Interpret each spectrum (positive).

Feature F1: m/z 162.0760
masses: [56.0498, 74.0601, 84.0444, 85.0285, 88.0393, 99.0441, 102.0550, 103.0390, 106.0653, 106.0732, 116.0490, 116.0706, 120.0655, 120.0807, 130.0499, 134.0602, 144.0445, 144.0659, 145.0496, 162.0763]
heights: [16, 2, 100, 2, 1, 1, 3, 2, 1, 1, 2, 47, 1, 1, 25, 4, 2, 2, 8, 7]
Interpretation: [M+H]+, C6H11NO4, COC(=O)CCC(N)C(=O)O, Glutamic acid gamma methyl ester [level 2]. Observed at 177 s.

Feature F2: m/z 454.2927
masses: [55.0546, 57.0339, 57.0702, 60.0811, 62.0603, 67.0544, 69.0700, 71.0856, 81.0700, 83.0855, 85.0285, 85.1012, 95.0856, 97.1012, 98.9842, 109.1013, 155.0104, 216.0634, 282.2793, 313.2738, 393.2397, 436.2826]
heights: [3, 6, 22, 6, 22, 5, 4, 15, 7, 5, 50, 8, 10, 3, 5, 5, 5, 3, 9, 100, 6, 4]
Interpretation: [M+H]+ of LPE 16:0, C21H44NO7P (rule-based lipid annotation). Observed at 186 s.

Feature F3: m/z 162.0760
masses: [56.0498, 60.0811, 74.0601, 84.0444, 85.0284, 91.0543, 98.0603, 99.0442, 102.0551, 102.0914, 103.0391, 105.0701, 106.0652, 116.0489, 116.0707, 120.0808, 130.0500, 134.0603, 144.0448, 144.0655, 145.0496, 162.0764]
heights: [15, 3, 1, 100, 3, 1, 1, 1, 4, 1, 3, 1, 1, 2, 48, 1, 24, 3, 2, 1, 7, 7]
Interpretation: [M+H]+ of Glutamic acid gamma methyl ester (C6H11NO4); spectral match. COC(=O)CCC(N)C(=O)O. Observed at 187 s.

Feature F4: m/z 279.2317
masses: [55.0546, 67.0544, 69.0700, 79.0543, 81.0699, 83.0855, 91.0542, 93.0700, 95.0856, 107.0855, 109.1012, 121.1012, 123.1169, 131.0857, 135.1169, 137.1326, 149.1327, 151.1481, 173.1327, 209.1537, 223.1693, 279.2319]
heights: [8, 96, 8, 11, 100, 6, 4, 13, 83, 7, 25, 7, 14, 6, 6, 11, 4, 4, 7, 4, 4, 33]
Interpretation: Ion formula C18H31O2+; adduct and structure open. Class: Fatty Acyls. Observed at 178 s.

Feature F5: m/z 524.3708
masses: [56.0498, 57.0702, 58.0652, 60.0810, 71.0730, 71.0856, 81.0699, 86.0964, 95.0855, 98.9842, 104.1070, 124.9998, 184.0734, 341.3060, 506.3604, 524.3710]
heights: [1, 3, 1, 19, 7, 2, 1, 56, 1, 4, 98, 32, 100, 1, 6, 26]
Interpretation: Lipid: LPC 18:0 (C26H54NO7P, [M+H]+). Observed at 192 s.

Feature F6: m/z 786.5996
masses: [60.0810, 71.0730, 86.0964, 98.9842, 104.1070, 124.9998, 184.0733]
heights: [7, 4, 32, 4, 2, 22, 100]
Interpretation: [M+H]+ of PC 36:2, C44H84NO8P (rule-based lipid annotation). Sum composition; the individual chains are not resolved. Observed at 190 s.

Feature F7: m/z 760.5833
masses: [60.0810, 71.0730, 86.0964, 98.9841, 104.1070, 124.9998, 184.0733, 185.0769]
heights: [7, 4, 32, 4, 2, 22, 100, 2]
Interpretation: Level 3: PC 34:1 | C42H82NO8P | [M+H]+. Observed at 188 s.

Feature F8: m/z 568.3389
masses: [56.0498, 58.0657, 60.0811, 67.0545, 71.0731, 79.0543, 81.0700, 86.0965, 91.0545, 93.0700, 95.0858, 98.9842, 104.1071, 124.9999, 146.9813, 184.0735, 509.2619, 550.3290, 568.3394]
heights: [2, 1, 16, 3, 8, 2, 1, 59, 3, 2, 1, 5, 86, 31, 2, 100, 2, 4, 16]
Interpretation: lysophosphatidylcholine; LPC 22:6; C30H50NO7P; [M+H]+. Observed at 184 s.

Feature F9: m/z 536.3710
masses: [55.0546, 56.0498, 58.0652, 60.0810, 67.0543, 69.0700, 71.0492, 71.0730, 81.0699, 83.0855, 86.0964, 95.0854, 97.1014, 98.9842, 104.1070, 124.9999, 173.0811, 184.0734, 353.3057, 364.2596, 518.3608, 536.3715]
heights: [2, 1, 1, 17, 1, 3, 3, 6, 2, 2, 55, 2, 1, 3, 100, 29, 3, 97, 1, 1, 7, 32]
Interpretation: Lipid: LPC 19:1 (C27H54NO7P, [M+H]+). Observed at 181 s.

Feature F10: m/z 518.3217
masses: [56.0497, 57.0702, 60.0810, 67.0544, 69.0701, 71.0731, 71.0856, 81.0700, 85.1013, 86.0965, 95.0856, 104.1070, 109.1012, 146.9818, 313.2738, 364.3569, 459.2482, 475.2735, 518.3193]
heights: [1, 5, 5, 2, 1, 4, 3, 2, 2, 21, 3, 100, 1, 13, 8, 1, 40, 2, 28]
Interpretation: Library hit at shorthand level: LPC 16:0 | C24H50NO7P | [M+Na]+. Compound class: lysophosphatidylcholine. Observed at 187 s.

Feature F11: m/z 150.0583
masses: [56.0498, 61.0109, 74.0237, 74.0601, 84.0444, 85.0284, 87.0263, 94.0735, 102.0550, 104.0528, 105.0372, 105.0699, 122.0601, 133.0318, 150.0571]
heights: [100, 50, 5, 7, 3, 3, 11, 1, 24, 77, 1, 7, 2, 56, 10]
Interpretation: Neutral formula C5H11NO2S ([M+H]+); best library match Methionine, SMILES CSCCC(N)C(=O)O. (Organic acids and derivatives > Carboxylic acids and derivatives). Observed at 174 s.

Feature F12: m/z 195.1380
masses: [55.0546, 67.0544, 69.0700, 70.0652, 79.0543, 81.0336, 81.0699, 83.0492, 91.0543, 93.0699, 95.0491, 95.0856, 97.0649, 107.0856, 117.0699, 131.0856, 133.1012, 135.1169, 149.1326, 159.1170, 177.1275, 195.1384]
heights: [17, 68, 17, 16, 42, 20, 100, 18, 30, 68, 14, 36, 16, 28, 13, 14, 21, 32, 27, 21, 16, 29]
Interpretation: Level 4: C12H19O2+. Observed at 173 s.

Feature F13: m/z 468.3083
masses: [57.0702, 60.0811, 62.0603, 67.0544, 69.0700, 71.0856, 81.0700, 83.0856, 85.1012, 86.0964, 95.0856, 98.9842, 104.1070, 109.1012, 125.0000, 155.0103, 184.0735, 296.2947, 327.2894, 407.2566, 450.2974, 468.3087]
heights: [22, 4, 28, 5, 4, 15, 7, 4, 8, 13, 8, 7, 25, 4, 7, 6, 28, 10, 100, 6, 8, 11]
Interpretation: Ion formula C22H47NO7P+; adduct and structure open. Class: Glycerophospholipids. Observed at 180 s.

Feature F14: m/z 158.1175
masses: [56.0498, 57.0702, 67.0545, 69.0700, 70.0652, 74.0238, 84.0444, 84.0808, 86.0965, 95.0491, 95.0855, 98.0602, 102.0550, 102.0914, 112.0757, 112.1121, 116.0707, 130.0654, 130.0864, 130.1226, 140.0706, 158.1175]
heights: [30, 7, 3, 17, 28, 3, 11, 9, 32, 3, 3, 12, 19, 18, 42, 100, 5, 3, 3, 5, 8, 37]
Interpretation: C8H16NO2+; most likely C8H15NO2 as [M+H]+. No structure assigned. Observed at 177 s.
Possible structures for C8H15NO2 [M+H]+ (probability): 2-(ethenylamino)-4-methylpentanoic acid, C=CNC(CC(C)C)C(=O)O 13% | 2-methyl-4-(2-methylpropyl)-1,3-oxazolidin-5-one, CC(C)CC1NC(C)OC1=O 4% | something else 83%

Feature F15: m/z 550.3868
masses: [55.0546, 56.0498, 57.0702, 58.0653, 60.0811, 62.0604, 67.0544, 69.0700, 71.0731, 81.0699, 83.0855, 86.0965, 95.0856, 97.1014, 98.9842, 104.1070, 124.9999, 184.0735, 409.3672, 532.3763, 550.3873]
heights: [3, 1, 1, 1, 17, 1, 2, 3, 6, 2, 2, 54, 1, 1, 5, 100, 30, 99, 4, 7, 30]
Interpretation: [M+H]+ of LPC 20:1, C28H56NO7P (rule-based lipid annotation). The chain is known only by its carbons and double bonds. Observed at 194 s.

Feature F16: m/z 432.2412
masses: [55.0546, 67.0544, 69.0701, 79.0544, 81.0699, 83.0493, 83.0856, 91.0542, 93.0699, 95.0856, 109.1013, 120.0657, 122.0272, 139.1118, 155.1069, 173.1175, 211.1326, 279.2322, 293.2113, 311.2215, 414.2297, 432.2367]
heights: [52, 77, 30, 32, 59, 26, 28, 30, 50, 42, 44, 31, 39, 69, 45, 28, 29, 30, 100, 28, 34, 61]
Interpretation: No annotation. Observed at 170 s.

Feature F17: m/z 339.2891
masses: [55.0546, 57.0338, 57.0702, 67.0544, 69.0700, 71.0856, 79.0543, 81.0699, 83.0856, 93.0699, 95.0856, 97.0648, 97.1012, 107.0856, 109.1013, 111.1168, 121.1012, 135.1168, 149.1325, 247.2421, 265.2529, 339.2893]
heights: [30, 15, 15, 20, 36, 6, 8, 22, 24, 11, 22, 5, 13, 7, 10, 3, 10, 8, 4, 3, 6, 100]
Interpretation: Ion formula C21H39O3+; adduct and structure open. Class: Glycerolipids. Observed at 194 s.

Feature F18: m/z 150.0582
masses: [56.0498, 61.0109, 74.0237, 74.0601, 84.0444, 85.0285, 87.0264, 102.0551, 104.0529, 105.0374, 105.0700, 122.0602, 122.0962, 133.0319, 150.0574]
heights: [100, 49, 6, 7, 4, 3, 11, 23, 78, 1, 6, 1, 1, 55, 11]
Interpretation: Putatively Methionine (C5H11NO2S, [M+H]+): CSCCC(N)C(=O)O. Belongs to Carboxylic acids and derivatives. Observed at 185 s.

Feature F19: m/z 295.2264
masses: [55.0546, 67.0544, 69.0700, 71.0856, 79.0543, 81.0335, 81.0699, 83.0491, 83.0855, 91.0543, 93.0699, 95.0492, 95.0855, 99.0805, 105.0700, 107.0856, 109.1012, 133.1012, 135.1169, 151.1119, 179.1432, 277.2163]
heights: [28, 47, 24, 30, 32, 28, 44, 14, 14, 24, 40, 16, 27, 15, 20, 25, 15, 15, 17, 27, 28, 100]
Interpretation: Ion formula C18H31O3+; adduct and structure open. Observed at 182 s.

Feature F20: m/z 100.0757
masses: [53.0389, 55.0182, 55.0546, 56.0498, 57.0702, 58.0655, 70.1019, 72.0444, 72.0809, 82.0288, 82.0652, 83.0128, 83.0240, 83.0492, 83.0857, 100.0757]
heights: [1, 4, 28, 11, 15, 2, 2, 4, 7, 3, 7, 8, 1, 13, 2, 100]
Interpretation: Ion formula C5H10NO+; adduct and structure open. Observed at 173 s.

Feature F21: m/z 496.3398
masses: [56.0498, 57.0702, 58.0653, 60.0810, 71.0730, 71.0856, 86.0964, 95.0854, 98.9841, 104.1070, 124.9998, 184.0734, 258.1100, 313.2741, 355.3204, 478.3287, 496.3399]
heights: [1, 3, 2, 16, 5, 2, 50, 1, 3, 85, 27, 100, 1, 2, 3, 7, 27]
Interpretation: LPC 16:0, C24H50NO7P, [M+H]+; lysophosphatidylcholine by its class-specific fragments. Observed at 184 s.

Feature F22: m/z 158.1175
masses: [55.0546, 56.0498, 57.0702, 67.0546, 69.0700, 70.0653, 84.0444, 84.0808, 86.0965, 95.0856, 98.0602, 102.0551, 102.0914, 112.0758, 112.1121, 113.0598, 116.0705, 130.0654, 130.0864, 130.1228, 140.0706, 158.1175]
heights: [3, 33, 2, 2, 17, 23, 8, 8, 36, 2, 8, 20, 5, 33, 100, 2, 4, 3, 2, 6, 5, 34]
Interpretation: C8H16NO2+; most likely C8H15NO2 as [M+H]+. No structure assigned. Class: Carboxylic acids and derivatives. Observed at 188 s.
Possible structures for C8H15NO2 [M+H]+ (probability): 2-(ethenylamino)-4-methylpentanoic acid, C=CNC(CC(C)C)C(=O)O 13% | 2-methyl-4-(2-methylpropyl)-1,3-oxazolidin-5-one, CC(C)CC1NC(C)OC1=O 4% | something else 83%

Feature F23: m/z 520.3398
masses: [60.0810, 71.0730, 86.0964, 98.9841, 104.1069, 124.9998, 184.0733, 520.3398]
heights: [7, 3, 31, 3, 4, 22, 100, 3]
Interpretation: Fragments are those of a lysophosphatidylcholine. Mass fits LPC 18:2, C26H50NO7P, as [M+H]+. Observed at 172 s.

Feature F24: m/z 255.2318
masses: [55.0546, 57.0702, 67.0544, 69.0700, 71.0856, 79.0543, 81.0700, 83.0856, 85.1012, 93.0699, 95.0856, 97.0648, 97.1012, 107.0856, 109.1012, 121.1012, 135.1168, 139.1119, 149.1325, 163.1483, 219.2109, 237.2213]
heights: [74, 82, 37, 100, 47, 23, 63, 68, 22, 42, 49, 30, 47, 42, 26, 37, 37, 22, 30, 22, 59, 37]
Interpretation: Ion formula C16H31O2+; adduct and structure open. Class: Fatty Acyls. Observed at 186 s.

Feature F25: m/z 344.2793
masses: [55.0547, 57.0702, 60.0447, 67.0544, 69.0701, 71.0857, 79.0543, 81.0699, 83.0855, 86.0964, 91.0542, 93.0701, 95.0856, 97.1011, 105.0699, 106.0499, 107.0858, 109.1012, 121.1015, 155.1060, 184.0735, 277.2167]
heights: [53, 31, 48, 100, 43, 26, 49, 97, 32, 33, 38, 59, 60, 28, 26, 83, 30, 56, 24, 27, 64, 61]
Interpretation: Formula only (level 4): ion C19H38NO4+; adduct uncertain. Observed at 191 s.

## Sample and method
Organism: Mus musculus
MS platform: Q Exactive
Study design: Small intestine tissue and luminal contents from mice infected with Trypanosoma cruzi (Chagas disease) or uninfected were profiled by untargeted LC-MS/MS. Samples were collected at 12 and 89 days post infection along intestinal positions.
This injection: health: healthy; distance from anus: 10 cm; method: C8 reverse phase, positive mode, Q Exactive ddMS2; time: 89 days post infection; treatment: uninfected control; material: small intestine tissue; setting: ileum
Data set: Mice GIMap Small-Intestine Positive
Repository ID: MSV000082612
